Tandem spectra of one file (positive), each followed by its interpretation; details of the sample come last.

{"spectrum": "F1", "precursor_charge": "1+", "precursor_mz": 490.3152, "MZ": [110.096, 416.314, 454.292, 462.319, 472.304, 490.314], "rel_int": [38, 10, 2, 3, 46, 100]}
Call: The ion is C28H44NO6+. (p = 1.00). RT = 372 s.
Structure candidates for C28H43NO6 [M+H]+, most likely first: Borrelidin, CC1CC(C)CC(C)C(O)C(C#N)=CC=CCC(C2CCCC2C(=O)O)OC(=O)CC(O)C(C)C1 (14%); other (86%)
Peaks: 110.096 C7H12N+; 416.314 C26H42NO3+ (loss of C2H2O3); 462.319 C27H44NO5+ (loss of CO); 472.304 C28H42NO5+ (loss of H2O); 490.314 C28H44NO6+ (precursor)

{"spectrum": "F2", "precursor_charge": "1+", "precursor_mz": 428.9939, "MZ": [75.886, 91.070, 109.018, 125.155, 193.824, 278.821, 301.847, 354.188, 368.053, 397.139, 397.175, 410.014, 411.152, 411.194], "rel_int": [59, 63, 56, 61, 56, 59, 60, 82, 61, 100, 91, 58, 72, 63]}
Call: No annotation. RT = 298 s

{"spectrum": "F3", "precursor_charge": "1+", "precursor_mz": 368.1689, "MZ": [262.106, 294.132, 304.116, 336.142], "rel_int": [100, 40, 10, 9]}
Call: The ion is C18H26NO7+. (p = 1.00). RT = 383 s.
Peaks: 262.106 C14H16NO4+; 294.132 C15H20NO5+ (loss of C3H6O2); 304.116 C16H18NO5+ (loss of C2H8O2); 336.142 C17H22NO6+ (loss of CH4O)

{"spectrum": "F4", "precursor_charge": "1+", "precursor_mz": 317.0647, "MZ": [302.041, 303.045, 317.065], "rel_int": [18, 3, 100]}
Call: The ion is C16H13O7+. (p = 1.00). RT = 344 s.
Peaks: 302.041 C15H10O7+•; 317.065 C16H13O7+ (precursor)

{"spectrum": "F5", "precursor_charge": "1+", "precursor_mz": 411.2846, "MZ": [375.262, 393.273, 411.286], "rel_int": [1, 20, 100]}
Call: The ion is C22H39N2O5+. (p = 0.97). RT = 351 s.
Peaks: 393.273 C22H37N2O4+ (loss of H2O); 411.286 C22H39N2O5+ (precursor)

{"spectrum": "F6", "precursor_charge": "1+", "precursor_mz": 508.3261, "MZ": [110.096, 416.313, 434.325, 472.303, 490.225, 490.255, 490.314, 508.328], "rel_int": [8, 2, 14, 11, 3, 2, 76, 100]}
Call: The ion is C28H46NO7+. (p = 1.00). RT = 334 s.
Peaks: 110.096 C7H12N+; 434.325 C26H44NO4+ (loss of C2H2O3); 472.303 C28H42NO5+ (loss of 2 H2O); 490.314 C28H44NO6+ (loss of H2O); 508.328 C28H46NO7+ (precursor)

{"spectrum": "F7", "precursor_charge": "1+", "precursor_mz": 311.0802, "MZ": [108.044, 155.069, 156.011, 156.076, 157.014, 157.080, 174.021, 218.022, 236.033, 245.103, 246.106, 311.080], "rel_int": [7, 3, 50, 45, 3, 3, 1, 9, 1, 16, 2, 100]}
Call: Sulfadimethoxine, C12H14N4O4S, [M+H]+, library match (level 2). SMILES COc1cc(NS(=O)(=O)c2ccc(N)cc2)nc(OC)n1. RT = 323 s.
Peaks: 108.044 C6H6NO+; 156.011 C6H6NO2S+; 156.076 C6H10N3O2+; 218.022 C6H8N3O4S+ (loss of C6H7N); 245.103 C12H13N4O2+ (loss of H2O2S); 311.080 C12H15N4O4S+ (precursor)

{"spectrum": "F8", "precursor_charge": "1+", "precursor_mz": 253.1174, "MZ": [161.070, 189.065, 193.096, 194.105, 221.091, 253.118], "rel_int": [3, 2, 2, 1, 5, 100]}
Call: Ion C12H17N2O4+, likely [M+H]+ of C12H16N2O4; structure open. Likely class: Benzene and substituted derivatives. (p = 0.98). RT = 308 s.
Structure candidates for C12H16N2O4 [M+H]+, most likely first: COC(=O)Nc1cc(C)c(NC(=O)OC)cc1C (in silico) (11%); methyl 3-[5-(3-methoxy-3-oxopropyl)pyrazin-2-yl]propanoate, COC(=O)CCc1cnc(CCC(=O)OC)cn1 (7%); COC(=O)CCc1cnc(CCC(=O)OC)nc1 (3%); other (79%)
Peaks: 161.070 C9H9N2O+ (loss of C3H8O3); 189.065 C10H9N2O2+ (loss of C2H8O2); 193.096 C10H13N2O2+ (loss of C2H4O2); 194.105 C10H14N2O2+•; 221.091 C11H13N2O3+ (loss of CH4O); 253.118 C12H17N2O4+ (precursor)

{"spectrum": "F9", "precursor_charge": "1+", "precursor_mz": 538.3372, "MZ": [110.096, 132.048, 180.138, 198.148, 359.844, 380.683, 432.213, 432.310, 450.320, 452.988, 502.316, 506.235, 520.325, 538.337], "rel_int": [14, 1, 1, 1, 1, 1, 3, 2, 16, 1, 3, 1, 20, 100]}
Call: Ion C29H48NO8+, likely [M+H]+ of C29H47NO8; structure open. Likely class: Steroids and steroid derivatives. (p = 0.91). RT = 328 s.
Structure candidates for C29H47NO8 [M+H]+, most likely first: Sabadine, CC(=O)OC1CCC2(C)C(CCC3C2CC2(O)C4CN5CC(C)CCC5C(C)(O)C4(O)C(O)CC32O)C1O (50%); other (50%)
Peaks: 110.096 C7H12N+; 198.148 C11H20NO2+; 432.310 C26H42NO4+; 450.320 C26H44NO5+ (loss of C3H4O3); 502.316 C29H44NO6+ (loss of 2 H2O); 520.325 C29H46NO7+ (loss of H2O); 538.337 C29H48NO8+ (precursor)

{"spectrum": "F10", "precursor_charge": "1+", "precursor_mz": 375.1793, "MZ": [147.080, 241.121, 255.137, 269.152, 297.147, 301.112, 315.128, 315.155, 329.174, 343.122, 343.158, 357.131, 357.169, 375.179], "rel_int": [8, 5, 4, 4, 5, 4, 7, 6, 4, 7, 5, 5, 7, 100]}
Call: The ion is C21H27O6+. (p = 0.99). RT = 386 s.
Structure candidates for C21H26O6 [M+H]+, most likely first: 2-Desmethylquassin, COC1=C(C)C2CC(=O)OC3CC4C(C)C=C(O)C(=O)C4(C)C(C1=O)C32C (19%); Picrasin b, COC1=C(C)C2CC(=O)OC3CC4C(C)=CC(O)C(=O)C4(C)C(C1=O)C32C (10%); COC1=CC(C)C2CC3OC(=O)CC4C(C)=C(O)C(=O)C(C2(C)C1=O)C34C (9%); other (62%)
Peaks: 147.080 C10H11O+; 241.121 C16H17O2+; 255.137 C17H19O2+; 269.152 C18H21O2+; 297.147 C19H21O3+ (loss of C2H6O3); 329.174 C20H25O4+ (loss of CH2O2); 357.169 C21H25O5+ (loss of H2O); 375.179 C21H27O6+ (precursor)

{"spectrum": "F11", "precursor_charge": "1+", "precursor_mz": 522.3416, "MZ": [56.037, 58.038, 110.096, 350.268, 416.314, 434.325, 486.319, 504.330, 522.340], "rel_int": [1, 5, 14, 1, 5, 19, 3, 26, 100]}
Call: Ion formula probably C29H48NO7+. (p = 0.70). RT = 369 s.
Peaks: 110.096 C7H12N+; 416.314 C26H42NO3+; 434.325 C26H44NO4+ (loss of C3H4O3); 486.319 C29H44NO5+ (loss of 2 H2O); 504.330 C29H46NO6+ (loss of H2O); 522.340 C29H48NO7+ (precursor)

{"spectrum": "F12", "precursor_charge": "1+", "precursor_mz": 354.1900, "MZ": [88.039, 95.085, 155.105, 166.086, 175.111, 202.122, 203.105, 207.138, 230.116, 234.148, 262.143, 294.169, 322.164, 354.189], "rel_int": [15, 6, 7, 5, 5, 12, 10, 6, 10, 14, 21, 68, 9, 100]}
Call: Ion C18H28NO6+, likely [M+H]+ of C18H27NO6; structure open. (p = 0.93). RT = 300 s.
Structure candidates for C18H27NO6 [M+H]+, most likely first: COC(=O)CC1C(C(C)=CC=CC(C)C(=O)OC)CNC1C(=O)OC (in silico) (14%); other (86%)
Peaks: 88.039 C3H6NO2+; 95.085 C7H11+; 155.105 C9H15O2+; 166.086 C9H12NO2+; 175.111 C12H15O+; 202.122 C13H16NO+; 203.105 C13H15O2+; 207.138 C13H19O2+; 234.148 C14H20NO2+; 262.143 C15H20NO3+ (loss of C3H8O3); 294.169 C16H24NO4+ (loss of C2H4O2); 322.164 C17H24NO5+ (loss of CH4O); 354.189 C18H28NO6+ (precursor)

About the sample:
Source given for the study: environmental samples
Instrument: LTQ Orbitrap Elite
Sample metadata: material: seawater dissolved organic matter; method: positive mode DDA LC-MS/MS, LTQ Orbitrap Elite; setting: coastal pier, diel sampling; extract: PPL solid-phase extraction
Title: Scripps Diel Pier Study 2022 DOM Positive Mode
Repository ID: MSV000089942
